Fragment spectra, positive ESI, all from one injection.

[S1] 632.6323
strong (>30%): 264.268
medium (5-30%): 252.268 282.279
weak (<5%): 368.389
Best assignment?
Fragments are those of a ceramide. Mass fits Cer 18:1;O2/24:0, C42H83NO3, as [M+H-H2O]+. Double-bond positions are not determined. RT 25.5 min.
Annotated peaks: m/z 252.268 C17H34N+ | m/z 264.268 C18H34N+ | m/z 282.279 C18H36NO+

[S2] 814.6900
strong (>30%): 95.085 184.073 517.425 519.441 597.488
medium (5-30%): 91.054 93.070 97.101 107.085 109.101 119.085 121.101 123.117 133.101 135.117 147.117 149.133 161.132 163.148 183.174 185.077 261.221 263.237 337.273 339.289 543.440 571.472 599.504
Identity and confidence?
Level 3: TG 48:5 | C51H88O6 | [M+NH4]+. RT 25.7 min.
Annotated peaks: m/z 91.054 C7H7+ | m/z 93.070 C7H9+ | m/z 95.085 C7H11+ | m/z 97.101 C7H13+ | m/z 107.085 C8H11+ | m/z 109.101 C8H13+ | m/z 119.085 C9H11+ | m/z 121.101 C9H13+ | m/z 123.117 C9H15+ | m/z 133.101 C10H13+ | m/z 135.117 C10H15+ | m/z 147.117 C11H15+ | m/z 149.133 C11H17+ | m/z 161.132 C12H17+ | m/z 163.148 C12H19+ | m/z 183.174 C12H23O+ | m/z 261.221 C18H29O+ | m/z 263.237 C18H31O+ | m/z 337.273 C21H37O3+ | m/z 339.289 C21H39O3+ | m/z 517.425 C33H57O4+ | m/z 519.441 C33H59O4+ | m/z 543.440 C35H59O4+ | m/z 571.472 C37H63O4+ | m/z 597.488 C39H65O4+ | m/z 599.504 C39H67O4+

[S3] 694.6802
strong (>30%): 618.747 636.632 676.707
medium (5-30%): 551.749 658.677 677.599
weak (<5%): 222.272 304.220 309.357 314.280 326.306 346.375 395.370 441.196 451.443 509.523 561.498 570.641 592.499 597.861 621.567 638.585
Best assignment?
Not annotated. RT 24.9 min.

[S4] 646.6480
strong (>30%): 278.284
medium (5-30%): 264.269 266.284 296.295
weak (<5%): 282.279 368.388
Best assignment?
The ion is C43H84NO2+. (p = 0.99). RT 25.5 min.
Annotated peaks: m/z 264.269 C18H34N+ | m/z 266.284 C18H36N+ | m/z 278.284 C19H36N+ | m/z 296.295 C19H38NO+

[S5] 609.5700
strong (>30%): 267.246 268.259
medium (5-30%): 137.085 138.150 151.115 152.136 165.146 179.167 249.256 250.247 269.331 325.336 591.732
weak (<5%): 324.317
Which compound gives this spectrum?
Unknown. RT 25.1 min.

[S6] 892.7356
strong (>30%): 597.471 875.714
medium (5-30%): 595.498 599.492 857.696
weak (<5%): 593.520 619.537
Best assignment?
The ion is C57H98NO6+. (p = 0.91). RT 26.0 min.
Annotated peaks: m/z 595.498 C39H65NO3+• | m/z 875.714 C57H95O6+

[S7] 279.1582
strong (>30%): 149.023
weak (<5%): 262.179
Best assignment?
Likely formula C16H22O4 ([M+H]+, ion C16H23O4+). (p = 0.95). RT 25.1 min.
Structure candidates for C16H22O4 [M+H]+, most likely first: 25% Diisobutyl phthalate, CC(C)COC(=O)c1ccccc1C(=O)OCC(C)C | 6% Dibutyl phthalate, CCCCOC(=O)c1ccccc1C(=O)OCCCC | 5% Octyl hydrogen phthalate, CCCCCCCCOC(=O)c1ccccc1C(=O)O | 64% none of these
Annotated peaks: m/z 149.023 C8H5O3+

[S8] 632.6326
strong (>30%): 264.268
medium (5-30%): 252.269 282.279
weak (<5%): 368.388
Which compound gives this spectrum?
Fragments are those of a ceramide. Mass fits Cer 18:1;O2/24:0, C42H83NO3, as [M+H-H2O]+. RT 25.3 min.
Annotated peaks: m/z 252.269 C17H34N+ | m/z 264.268 C18H34N+ | m/z 282.279 C18H36NO+

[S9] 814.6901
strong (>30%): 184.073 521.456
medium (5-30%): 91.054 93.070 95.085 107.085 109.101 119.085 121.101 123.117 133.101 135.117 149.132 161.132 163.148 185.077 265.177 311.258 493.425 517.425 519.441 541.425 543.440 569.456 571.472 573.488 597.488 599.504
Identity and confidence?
Level 3: TG 48:5 | C51H88O6 | [M+NH4]+. RT 25.9 min.
Annotated peaks: m/z 91.054 C7H7+ | m/z 93.070 C7H9+ | m/z 95.085 C7H11+ | m/z 107.085 C8H11+ | m/z 109.101 C8H13+ | m/z 119.085 C9H11+ | m/z 121.101 C9H13+ | m/z 123.117 C9H15+ | m/z 133.101 C10H13+ | m/z 135.117 C10H15+ | m/z 149.132 C11H17+ | m/z 161.132 C12H17+ | m/z 163.148 C12H19+ | m/z 311.258 C19H35O3+ | m/z 493.425 C31H57O4+ | m/z 517.425 C33H57O4+ | m/z 519.441 C33H59O4+ | m/z 521.456 C33H61O4+ | m/z 541.425 C35H57O4+ | m/z 543.440 C35H59O4+ | m/z 569.456 C37H61O4+ | m/z 571.472 C37H63O4+ | m/z 573.488 C37H65O4+ | m/z 597.488 C39H65O4+ | m/z 599.504 C39H67O4+

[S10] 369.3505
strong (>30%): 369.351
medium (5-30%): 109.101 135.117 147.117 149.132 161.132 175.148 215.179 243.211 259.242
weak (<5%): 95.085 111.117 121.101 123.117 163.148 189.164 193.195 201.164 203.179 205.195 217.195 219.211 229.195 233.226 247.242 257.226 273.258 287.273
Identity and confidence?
The ion is C27H45+. (p = 1.00). RT 25.2 min.
Annotated peaks: m/z 95.085 C7H11+ | m/z 109.101 C8H13+ | m/z 111.117 C8H15+ | m/z 121.101 C9H13+ | m/z 123.117 C9H15+ | m/z 135.117 C10H15+ | m/z 147.117 C11H15+ | m/z 149.132 C11H17+ | m/z 161.132 C12H17+ | m/z 163.148 C12H19+ | m/z 175.148 C13H19+ | m/z 189.164 C14H21+ | m/z 193.195 C14H25+ | m/z 201.164 C15H21+ | m/z 203.179 C15H23+ | m/z 205.195 C15H25+ | m/z 215.179 C16H23+ | m/z 217.195 C16H25+ | m/z 219.211 C16H27+ | m/z 229.195 C17H25+ | m/z 233.226 C17H29+ | m/z 243.211 C18H27+ | m/z 247.242 C18H31+ | m/z 257.226 C19H29+ | m/z 259.242 C19H31+ | m/z 273.258 C20H33+ | m/z 287.273 C21H35+ | m/z 369.351 precursor

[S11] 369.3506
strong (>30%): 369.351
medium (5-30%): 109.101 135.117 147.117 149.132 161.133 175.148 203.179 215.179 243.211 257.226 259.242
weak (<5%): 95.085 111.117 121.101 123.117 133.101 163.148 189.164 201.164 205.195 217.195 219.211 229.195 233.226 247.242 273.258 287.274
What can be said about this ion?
The ion is C27H45+. (p = 1.00). RT 25.4 min.
Annotated peaks: m/z 95.085 C7H11+ | m/z 109.101 C8H13+ | m/z 111.117 C8H15+ | m/z 121.101 C9H13+ | m/z 123.117 C9H15+ | m/z 133.101 C10H13+ | m/z 135.117 C10H15+ | m/z 147.117 C11H15+ | m/z 149.132 C11H17+ | m/z 161.133 C12H17+ | m/z 163.148 C12H19+ | m/z 175.148 C13H19+ | m/z 189.164 C14H21+ | m/z 201.164 C15H21+ | m/z 203.179 C15H23+ | m/z 205.195 C15H25+ | m/z 215.179 C16H23+ | m/z 217.195 C16H25+ | m/z 219.211 C16H27+ | m/z 229.195 C17H25+ | m/z 233.226 C17H29+ | m/z 243.211 C18H27+ | m/z 247.242 C18H31+ | m/z 257.226 C19H29+ | m/z 259.242 C19H31+ | m/z 273.258 C20H33+ | m/z 287.274 C21H35+ | m/z 369.351 precursor

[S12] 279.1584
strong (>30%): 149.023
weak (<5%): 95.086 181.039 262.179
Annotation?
Likely formula C16H22O4 ([M+H]+, ion C16H23O4+). (p = 0.95). RT 25.6 min.
Structure candidates for C16H22O4 [M+H]+, most likely first: 30% Dibutyl phthalate, CCCCOC(=O)c1ccccc1C(=O)OCCCC | 6% Octyl hydrogen phthalate, CCCCCCCCOC(=O)c1ccccc1C(=O)O | 5% Diisobutyl phthalate, CC(C)COC(=O)c1ccccc1C(=O)OCC(C)C | 59% none of these
Annotated peaks: m/z 149.023 C8H5O3+

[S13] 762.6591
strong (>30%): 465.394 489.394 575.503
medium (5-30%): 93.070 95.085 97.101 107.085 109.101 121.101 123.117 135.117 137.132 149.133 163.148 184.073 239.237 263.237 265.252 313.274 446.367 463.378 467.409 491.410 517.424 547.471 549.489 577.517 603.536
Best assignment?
Lipid: TG 44:3 (C47H84O6, [M+NH4]+). RT 25.7 min.
Annotated peaks: m/z 93.070 C7H9+ | m/z 95.085 C7H11+ | m/z 97.101 C7H13+ | m/z 107.085 C8H11+ | m/z 109.101 C8H13+ | m/z 121.101 C9H13+ | m/z 123.117 C9H15+ | m/z 135.117 C10H15+ | m/z 137.132 C10H17+ | m/z 149.133 C11H17+ | m/z 163.148 C12H19+ | m/z 239.237 C16H31O+ | m/z 263.237 C18H31O+ | m/z 265.252 C18H33O+ | m/z 313.274 C19H37O3+ | m/z 463.378 C29H51O4+ | m/z 465.394 C29H53O4+ | m/z 467.409 C29H55O4+ | m/z 489.394 C31H53O4+ | m/z 491.410 C31H55O4+ | m/z 517.424 C33H57O4+ | m/z 547.471 C35H63O4+ | m/z 549.489 C35H65O4+ | m/z 575.503 C37H67O4+ | m/z 577.517 C37H69O4+ | m/z 603.536 C39H71O4+

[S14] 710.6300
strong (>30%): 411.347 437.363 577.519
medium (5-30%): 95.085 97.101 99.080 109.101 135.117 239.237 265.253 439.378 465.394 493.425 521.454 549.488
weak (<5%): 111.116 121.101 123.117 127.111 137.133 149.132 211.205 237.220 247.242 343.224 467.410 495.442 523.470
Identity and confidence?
[M+NH4]+ of TG 40:1, C43H80O6 (rule-based lipid annotation). RT 25.4 min.
Annotated peaks: m/z 95.085 C7H11+ | m/z 97.101 C7H13+ | m/z 99.080 C6H11O+ | m/z 109.101 C8H13+ | m/z 121.101 C9H13+ | m/z 123.117 C9H15+ | m/z 127.111 C8H15O+ | m/z 135.117 C10H15+ | m/z 239.237 C16H31O+ | m/z 265.253 C18H33O+ | m/z 411.347 C25H47O4+ | m/z 437.363 C27H49O4+ | m/z 439.378 C27H51O4+ | m/z 465.394 C29H53O4+ | m/z 493.425 C31H57O4+ | m/z 521.454 C33H61O4+ | m/z 549.488 C35H65O4+ | m/z 577.519 C37H69O4+

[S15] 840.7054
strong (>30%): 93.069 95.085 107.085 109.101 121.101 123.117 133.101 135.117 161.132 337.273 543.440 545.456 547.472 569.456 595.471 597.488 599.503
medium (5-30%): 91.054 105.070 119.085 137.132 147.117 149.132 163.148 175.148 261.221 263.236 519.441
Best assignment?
triacylglycerol; TG 50:6; C53H90O6; [M+NH4]+. Sum composition; the individual chains are not resolved. RT 25.9 min.
Annotated peaks: m/z 91.054 C7H7+ | m/z 93.069 C7H9+ | m/z 95.085 C7H11+ | m/z 105.070 C8H9+ | m/z 107.085 C8H11+ | m/z 109.101 C8H13+ | m/z 119.085 C9H11+ | m/z 121.101 C9H13+ | m/z 123.117 C9H15+ | m/z 133.101 C10H13+ | m/z 135.117 C10H15+ | m/z 137.132 C10H17+ | m/z 147.117 C11H15+ | m/z 149.132 C11H17+ | m/z 161.132 C12H17+ | m/z 163.148 C12H19+ | m/z 175.148 C13H19+ | m/z 261.221 C18H29O+ | m/z 263.236 C18H31O+ | m/z 337.273 C21H37O3+ | m/z 519.441 C33H59O4+ | m/z 543.440 C35H59O4+ | m/z 545.456 C35H61O4+ | m/z 547.472 C35H63O4+ | m/z 569.456 C37H61O4+ | m/z 595.471 C39H63O4+ | m/z 597.488 C39H65O4+ | m/z 599.503 C39H67O4+

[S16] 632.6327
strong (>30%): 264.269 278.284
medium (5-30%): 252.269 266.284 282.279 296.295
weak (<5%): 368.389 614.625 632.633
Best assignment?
Fragments are those of a ceramide. Mass fits Cer 42:1;O2, C42H83NO3, as [M+H-H2O]+. RT 25.1 min.
Annotated peaks: m/z 252.269 C17H34N+ | m/z 264.269 C18H34N+ | m/z 266.284 C18H36N+ | m/z 278.284 C19H36N+ | m/z 282.279 C18H36NO+ | m/z 296.295 C19H38NO+ | m/z 632.633 precursor

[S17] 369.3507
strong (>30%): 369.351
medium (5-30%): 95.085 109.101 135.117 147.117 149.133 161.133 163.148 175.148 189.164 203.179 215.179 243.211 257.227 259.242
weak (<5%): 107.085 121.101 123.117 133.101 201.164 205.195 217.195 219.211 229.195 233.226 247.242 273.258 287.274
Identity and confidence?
The ion is C27H45+. (p = 1.00). RT 25.6 min.
Annotated peaks: m/z 95.085 C7H11+ | m/z 107.085 C8H11+ | m/z 109.101 C8H13+ | m/z 121.101 C9H13+ | m/z 123.117 C9H15+ | m/z 133.101 C10H13+ | m/z 135.117 C10H15+ | m/z 147.117 C11H15+ | m/z 149.133 C11H17+ | m/z 161.133 C12H17+ | m/z 163.148 C12H19+ | m/z 175.148 C13H19+ | m/z 189.164 C14H21+ | m/z 201.164 C15H21+ | m/z 203.179 C15H23+ | m/z 205.195 C15H25+ | m/z 215.179 C16H23+ | m/z 217.195 C16H25+ | m/z 219.211 C16H27+ | m/z 229.195 C17H25+ | m/z 233.226 C17H29+ | m/z 243.211 C18H27+ | m/z 247.242 C18H31+ | m/z 257.227 C19H29+ | m/z 259.242 C19H31+ | m/z 273.258 C20H33+ | m/z 287.274 C21H35+ | m/z 369.351 precursor

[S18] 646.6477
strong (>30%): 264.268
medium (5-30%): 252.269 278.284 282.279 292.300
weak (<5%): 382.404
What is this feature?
Cer 18:1;O2/25:0, C43H85NO3, [M+H-H2O]+; ceramide by its class-specific fragments. RT 25.6 min.
Annotated peaks: m/z 252.269 C17H34N+ | m/z 264.268 C18H34N+ | m/z 278.284 C19H36N+ | m/z 282.279 C18H36NO+ | m/z 292.300 C20H38N+

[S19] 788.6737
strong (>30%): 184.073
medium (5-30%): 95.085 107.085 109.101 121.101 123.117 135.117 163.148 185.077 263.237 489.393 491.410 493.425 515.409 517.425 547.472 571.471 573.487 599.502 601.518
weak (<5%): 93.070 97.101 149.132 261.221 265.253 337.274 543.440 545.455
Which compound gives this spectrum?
[M+NH4]+ of TG 46:4, C49H86O6 (rule-based lipid annotation). RT 25.7 min.
Annotated peaks: m/z 93.070 C7H9+ | m/z 95.085 C7H11+ | m/z 97.101 C7H13+ | m/z 107.085 C8H11+ | m/z 109.101 C8H13+ | m/z 121.101 C9H13+ | m/z 123.117 C9H15+ | m/z 135.117 C10H15+ | m/z 163.148 C12H19+ | m/z 263.237 C18H31O+ | m/z 265.253 C18H33O+ | m/z 337.274 C21H37O3+ | m/z 489.393 C31H53O4+ | m/z 491.410 C31H55O4+ | m/z 493.425 C31H57O4+ | m/z 515.409 C33H55O4+ | m/z 517.425 C33H57O4+ | m/z 543.440 C35H59O4+ | m/z 545.455 C35H61O4+ | m/z 547.472 C35H63O4+ | m/z 571.471 C37H63O4+ | m/z 573.487 C37H65O4+ | m/z 599.502 C39H67O4+ | m/z 601.518 C39H69O4+

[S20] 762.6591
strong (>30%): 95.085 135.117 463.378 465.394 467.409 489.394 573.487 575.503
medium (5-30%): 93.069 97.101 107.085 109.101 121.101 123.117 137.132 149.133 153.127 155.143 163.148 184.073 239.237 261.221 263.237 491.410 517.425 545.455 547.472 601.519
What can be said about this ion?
triacylglycerol; TG 44:3; C47H84O6; [M+NH4]+. RT 25.5 min.
Annotated peaks: m/z 93.069 C7H9+ | m/z 95.085 C7H11+ | m/z 97.101 C7H13+ | m/z 107.085 C8H11+ | m/z 109.101 C8H13+ | m/z 121.101 C9H13+ | m/z 123.117 C9H15+ | m/z 135.117 C10H15+ | m/z 137.132 C10H17+ | m/z 149.133 C11H17+ | m/z 153.127 C10H17O+ | m/z 155.143 C10H19O+ | m/z 163.148 C12H19+ | m/z 239.237 C16H31O+ | m/z 261.221 C18H29O+ | m/z 263.237 C18H31O+ | m/z 463.378 C29H51O4+ | m/z 465.394 C29H53O4+ | m/z 467.409 C29H55O4+ | m/z 489.394 C31H53O4+ | m/z 491.410 C31H55O4+ | m/z 517.425 C33H57O4+ | m/z 545.455 C35H61O4+ | m/z 547.472 C35H63O4+ | m/z 573.487 C37H65O4+ | m/z 575.503 C37H67O4+ | m/z 601.519 C39H69O4+

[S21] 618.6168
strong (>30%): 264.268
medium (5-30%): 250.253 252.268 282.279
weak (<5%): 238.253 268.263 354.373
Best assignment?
[M+H-H2O]+ of Cer 18:1;O2/23:0, C41H81NO3 (rule-based lipid annotation). RT 25.0 min.
Annotated peaks: m/z 250.253 C17H32N+ | m/z 252.268 C17H34N+ | m/z 264.268 C18H34N+ | m/z 282.279 C18H36NO+

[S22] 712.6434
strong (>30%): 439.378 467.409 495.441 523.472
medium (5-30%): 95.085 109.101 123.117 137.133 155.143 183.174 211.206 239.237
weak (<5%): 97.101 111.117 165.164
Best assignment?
triacylglycerol; TG 40:0; C43H82O6; [M+NH4]+. RT 25.9 min.
Annotated peaks: m/z 95.085 C7H11+ | m/z 97.101 C7H13+ | m/z 109.101 C8H13+ | m/z 123.117 C9H15+ | m/z 137.133 C10H17+ | m/z 155.143 C10H19O+ | m/z 183.174 C12H23O+ | m/z 211.206 C14H27O+ | m/z 239.237 C16H31O+ | m/z 439.378 C27H51O4+ | m/z 467.409 C29H55O4+ | m/z 495.441 C31H59O4+ | m/z 523.472 C33H63O4+

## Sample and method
Acquired on: LTQ Velos ETD
Study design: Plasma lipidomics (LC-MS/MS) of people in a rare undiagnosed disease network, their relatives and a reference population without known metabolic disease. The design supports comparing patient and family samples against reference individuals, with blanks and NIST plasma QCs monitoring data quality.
Run type: pooled QC
Method: LC-MS/MS lipidomics positive mode
Dataset: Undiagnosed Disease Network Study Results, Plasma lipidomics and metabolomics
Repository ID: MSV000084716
